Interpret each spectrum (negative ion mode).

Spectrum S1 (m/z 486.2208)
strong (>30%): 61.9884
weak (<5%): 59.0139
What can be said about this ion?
No annotation. Energy setting: 27.5.

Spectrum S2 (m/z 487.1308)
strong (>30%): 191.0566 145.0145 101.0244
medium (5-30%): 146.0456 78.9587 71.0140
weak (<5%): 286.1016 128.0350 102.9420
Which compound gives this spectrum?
Composition C17H27O16-; not identified further. Estimated probability 0.97. Energy setting: 27.5.
Annotated peaks: 191.0566: C7H11O6- | 145.0145: C5H5O5- | 101.0244: C4H5O3- | 71.0140: C3H3O2-

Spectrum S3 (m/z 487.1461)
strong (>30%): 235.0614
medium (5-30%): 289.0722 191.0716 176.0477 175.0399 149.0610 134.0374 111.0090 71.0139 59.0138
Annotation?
C21H27O13-; most likely C21H28O13 as [M-H]-. No structure assigned. Estimated probability 0.99. Energy setting: 27.5.
Annotated peaks: 289.0722: C15H13O6- | 235.0614: C12H11O5- | 191.0716: C11H11O3- | 176.0477: C10H8O3-• | 175.0399: C10H7O3- | 149.0610: C9H9O2- | 134.0374: C8H6O2-• | 111.0090: C5H3O3- | 71.0139: C3H3O2- | 59.0138: C2H3O2-

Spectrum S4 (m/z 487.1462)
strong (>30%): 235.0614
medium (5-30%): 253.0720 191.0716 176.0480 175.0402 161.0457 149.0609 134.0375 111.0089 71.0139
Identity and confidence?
C21H27O13-; most likely C21H28O13 as [M-H]-. No structure assigned. Estimated probability 0.99. Energy setting: 27.5.
Annotated peaks: 253.0720: C12H13O6- | 235.0614: C12H11O5- | 191.0716: C11H11O3- | 176.0480: C10H8O3-• | 175.0402: C10H7O3- | 161.0457: C6H9O5- | 149.0609: C9H9O2- | 134.0375: C8H6O2-• | 111.0089: C5H3O3- | 71.0139: C3H3O2-

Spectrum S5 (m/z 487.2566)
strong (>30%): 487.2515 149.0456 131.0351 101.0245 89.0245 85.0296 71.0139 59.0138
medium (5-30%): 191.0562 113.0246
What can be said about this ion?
C24H39O10-; most likely C24H40O10 as [M-H]-. No structure assigned. Estimated probability 0.99. Energy setting: 27.5.
Annotated peaks: 487.2515: C24H39O10- precursor | 191.0562: C7H11O6- | 149.0456: C5H9O5- | 131.0351: C5H7O4- | 113.0246: C5H5O3- | 101.0245: C4H5O3- | 89.0245: C3H5O3- | 85.0296: C4H5O2- | 71.0139: C3H3O2- | 59.0138: C2H3O2-

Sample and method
Source given for the study: Ilex latifolia
Mass spectrometer: Q Exactive
Study: Reference metabolome of Ilex latifolia, several tissues, redundant spectra removed
